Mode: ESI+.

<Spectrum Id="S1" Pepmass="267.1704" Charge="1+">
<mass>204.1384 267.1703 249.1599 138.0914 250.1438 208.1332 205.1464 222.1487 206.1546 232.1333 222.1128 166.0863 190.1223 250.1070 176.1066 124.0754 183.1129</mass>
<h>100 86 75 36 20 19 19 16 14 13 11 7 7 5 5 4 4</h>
<ann>"C13H18NO+ (loss of CH5NO2)" "C14H23N2O3+ precursor" "C14H21N2O2+ (loss of H2O)" "C8H12NO+ (loss of C6H11NO2)" "C14H20NO3+ (loss of NH3)" "C12H18NO2+ (loss of C2H5NO)" "C13H19NO+•" "C13H20NO2+ (loss of CH3NO)" "C13H20NO+ (loss of CH3NO2)" "C14H18NO2+ (loss of H2O + NH3)" "C12H16NO3+ (loss of C2H7N)" "C9H12NO2+ (loss of C5H11NO)" "C12H16NO+ (loss of C2H7NO2)" "" "C11H14NO+ (loss of C3H9NO2)" "C7H10NO+ (loss of C7H13NO2)" "C9H15N2O2+ (loss of C5H8O)"</ann>
</Spectrum>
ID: Composition C14H23N2O3+; not identified further. Eluted at 228 s.

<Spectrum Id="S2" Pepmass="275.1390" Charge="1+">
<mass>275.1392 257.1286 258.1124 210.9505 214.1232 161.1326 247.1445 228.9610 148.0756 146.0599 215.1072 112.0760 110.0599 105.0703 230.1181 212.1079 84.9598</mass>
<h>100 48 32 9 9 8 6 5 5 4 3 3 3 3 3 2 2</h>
<ann>"C15H19N2O3+ precursor" "C15H17N2O2+ (loss of H2O)" "C15H16NO3+ (loss of NH3)" "" "C14H16NO+ (loss of CH3NO2)" "C12H17+ (loss of C3H2N2O3)" "C14H19N2O2+ (loss of CO)" "" "C9H10NO+ (loss of C6H9NO2)" "C9H8NO+ (loss of C6H11NO2)" "C14H15O2+ (loss of CH4N2O)" "C6H10NO+ (loss of C9H9NO2)" "C6H8NO+ (loss of C9H11NO2)" "C8H9+ (loss of C7H10N2O3)" "C14H16NO2+ (loss of CH3NO)" "C14H14NO+ (loss of CH5NO2)" ""</ann>
</Spectrum>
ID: Composition C15H19N2O3+; not identified further. Eluted at 231 s.

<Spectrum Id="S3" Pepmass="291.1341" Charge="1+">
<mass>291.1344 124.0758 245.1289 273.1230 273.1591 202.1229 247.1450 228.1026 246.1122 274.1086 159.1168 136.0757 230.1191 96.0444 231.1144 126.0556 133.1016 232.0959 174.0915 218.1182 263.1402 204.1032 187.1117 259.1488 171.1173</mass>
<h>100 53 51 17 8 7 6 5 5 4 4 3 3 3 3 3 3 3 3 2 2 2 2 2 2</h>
<ann>"C15H19N2O4+ precursor" "C7H10NO+ (loss of C8H9NO3)" "C14H17N2O2+ (loss of CH2O2)" "C15H17N2O3+ (loss of H2O)" "" "C13H16NO+ (loss of C2H3NO3)" "C14H19N2O2+ (loss of CO2)" "C14H14NO2+ (loss of CH5NO2)" "C14H16NO3+ (loss of CH3NO)" "" "C12H15+ (loss of C3H4N2O4)" "C8H10NO+ (loss of C7H9NO3)" "" "C5H6NO+ (loss of C10H13NO3)" "" "C6H8NO2+ (loss of C9H11NO2)" "C10H13+ (loss of C5H6N2O4)" "" "C11H12NO+ (loss of C4H7NO3)" "C13H16NO2+ (loss of C2H3NO2)" "" "" "C13H15O+ (loss of C2H4N2O3)" "" "C13H15+ (loss of C2H4N2O4)"</ann>
</Spectrum>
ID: Composition C15H19N2O4+; not identified further. Eluted at 237 s.

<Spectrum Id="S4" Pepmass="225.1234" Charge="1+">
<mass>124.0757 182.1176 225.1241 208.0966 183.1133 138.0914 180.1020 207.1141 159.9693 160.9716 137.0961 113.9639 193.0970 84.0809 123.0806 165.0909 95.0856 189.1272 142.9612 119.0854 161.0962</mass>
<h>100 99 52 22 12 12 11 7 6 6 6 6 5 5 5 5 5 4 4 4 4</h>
<ann>"C7H10NO+ (loss of C4H7NO2)" "C10H16NO2+ (loss of HNCO)" "C11H17N2O3+ precursor" "C11H14NO3+ (loss of NH3)" "C9H15N2O2+ (loss of C2H2O)" "C8H12NO+ (loss of C3H5NO2)" "C10H14NO2+ (loss of CH3NO)" "" "" "" "C9H13O+ (loss of C2H4N2O2)" "" "C10H13N2O2+ (loss of CH4O)" "C5H10N+ (loss of C6H7NO3)" "C8H11O+ (loss of C3H6N2O2)" "C10H13O2+ (loss of CH4N2O)" "C7H11+ (loss of C4H6N2O3)" "" "" "C9H11+ (loss of C2H6N2O3)" ""</ann>
</Spectrum>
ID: C11H17N2O3+; most likely C11H16N2O3 as [M+H]+. No structure assigned. Eluted at 237 s.
Structure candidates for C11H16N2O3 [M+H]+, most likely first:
  Butalbital, C=CCC1(CC(C)C)C(=O)NC(=O)NC1=O: 0.08
  6-(2-oxopropyl)-1,3-diazaspiro[4.5]decane-2,4-dione, CC(=O)CC1CCCCC12NC(=O)NC2=O: 0.04
  other: 0.88

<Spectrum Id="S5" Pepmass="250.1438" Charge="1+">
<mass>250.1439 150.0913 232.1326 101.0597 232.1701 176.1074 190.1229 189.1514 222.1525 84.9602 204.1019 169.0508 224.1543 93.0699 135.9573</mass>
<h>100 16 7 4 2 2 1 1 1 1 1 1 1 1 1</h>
<ann>"C14H20NO3+ precursor" "C9H12NO+ (loss of C5H8O2)" "C14H18NO2+ (loss of H2O)" "C5H9O2+ (loss of C9H11NO)" "" "C11H14NO+ (loss of C3H6O2)" "C12H16NO+ (loss of C2H4O2)" "" "" "" "C12H14NO2+ (loss of C2H6O)" "" "" "C7H9+ (loss of C7H11NO3)" ""</ann>
</Spectrum>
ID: Composition C14H20NO3+; not identified further. Eluted at 242 s.

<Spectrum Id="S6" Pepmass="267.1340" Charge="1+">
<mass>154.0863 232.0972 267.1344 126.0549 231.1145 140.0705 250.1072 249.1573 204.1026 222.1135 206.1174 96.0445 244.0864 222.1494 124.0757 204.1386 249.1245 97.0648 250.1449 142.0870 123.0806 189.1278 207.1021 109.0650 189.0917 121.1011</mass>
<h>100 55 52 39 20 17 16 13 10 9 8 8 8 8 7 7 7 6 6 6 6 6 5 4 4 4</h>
<ann>"C8H12NO2+ (loss of C5H7NO2)" "C13H14NO3+ (loss of H2O + NH3)" "C13H19N2O4+ precursor" "C6H8NO2+ (loss of C7H11NO2)" "" "C7H10NO2+ (loss of C6H9NO2)" "C13H16NO4+ (loss of NH3)" "" "C12H14NO2+ (loss of CH5NO2)" "C12H16NO3+ (loss of CH3NO)" "C12H16NO2+ (loss of CH3NO2)" "C5H6NO+ (loss of C8H13NO3)" "" "" "C7H10NO+ (loss of C6H9NO3)" "" "C13H17N2O3+ (loss of H2O)" "C6H9O+ (loss of C7H10N2O3)" "" "C7H12NO2+ (loss of C6H7NO2)" "C8H11O+ (loss of C5H8N2O3)" "" "C12H15O3+ (loss of CH4N2O)" "C7H9O+ (loss of C6H10N2O3)" "C12H13O2+ (loss of CH6N2O2)" "C9H13+ (loss of C4H6N2O4)"</ann>
</Spectrum>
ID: Composition C13H19N2O4+; not identified further. Eluted at 247 s.

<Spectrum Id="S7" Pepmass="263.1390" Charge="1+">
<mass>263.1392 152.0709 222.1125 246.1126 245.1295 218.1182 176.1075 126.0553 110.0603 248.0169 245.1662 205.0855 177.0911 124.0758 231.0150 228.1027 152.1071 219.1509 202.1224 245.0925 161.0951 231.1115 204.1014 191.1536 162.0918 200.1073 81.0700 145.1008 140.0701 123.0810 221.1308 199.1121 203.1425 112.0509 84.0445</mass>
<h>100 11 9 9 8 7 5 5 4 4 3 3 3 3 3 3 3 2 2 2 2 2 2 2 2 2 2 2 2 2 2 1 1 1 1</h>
<ann>"C14H19N2O3+ precursor" "C8H10NO2+ (loss of C6H9NO)" "C12H16NO3+ (loss of C2H3N)" "C14H16NO3+ (loss of NH3)" "C14H17N2O2+ (loss of H2O)" "C13H16NO2+ (loss of CH3NO)" "C11H14NO+ (loss of C3H5NO2)" "C6H8NO2+ (loss of C8H11NO)" "C6H8NO+ (loss of C8H11NO2)" "" "" "C12H13O3+ (loss of C2H6N2)" "C11H13O2+ (loss of C3H6N2O)" "C7H10NO+ (loss of C7H9NO2)" "" "C14H14NO2+ (loss of H2O + NH3)" "C9H14NO+ (loss of C5H5NO2)" "" "C13H16NO+ (loss of CH3NO2)" "" "" "" "C12H14NO2+ (loss of C2H5NO)" "C12H19N2+ (loss of C2O3)" "C10H12NO+ (loss of C4H7NO2)" "C13H14NO+ (loss of CH5NO2)" "C6H9+ (loss of C8H10N2O3)" "C11H13+ (loss of C3H6N2O3)" "C7H10NO2+ (loss of C7H9NO)" "C8H11O+ (loss of C6H8N2O2)" "" "" "" "" "C4H6NO+ (loss of C10H13NO2)"</ann>
</Spectrum>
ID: Composition C14H19N2O3+; not identified further. Eluted at 251 s.

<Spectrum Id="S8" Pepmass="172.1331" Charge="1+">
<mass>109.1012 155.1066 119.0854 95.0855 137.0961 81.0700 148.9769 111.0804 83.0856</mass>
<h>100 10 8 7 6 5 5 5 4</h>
<ann>"C8H13+ (loss of CH5NO2)" "C9H15O2+ (loss of NH3)" "C9H11+ (loss of 2 H2O + NH3)" "C7H11+ (loss of C2H7NO2)" "C9H13O+ (loss of H2O + NH3)" "C6H9+ (loss of C3H9NO2)" "" "C7H11O+ (loss of C2H7NO)" "C6H11+ (loss of C3H7NO2)"</ann>
</Spectrum>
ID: Composition C9H18NO2+; not identified further. Eluted at 251 s.

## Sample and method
Source given for the study: environmental samples
MS platform: Q Exactive
Study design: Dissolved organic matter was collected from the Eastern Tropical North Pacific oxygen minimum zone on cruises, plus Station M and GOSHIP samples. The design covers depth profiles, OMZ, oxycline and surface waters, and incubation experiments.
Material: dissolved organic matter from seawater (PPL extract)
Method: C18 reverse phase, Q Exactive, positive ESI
Extract: solid phase extraction (PPL), methanol
Study: Lab ETNP 2017 and 2018
Keywords: DOM, marine metabolomes
Repository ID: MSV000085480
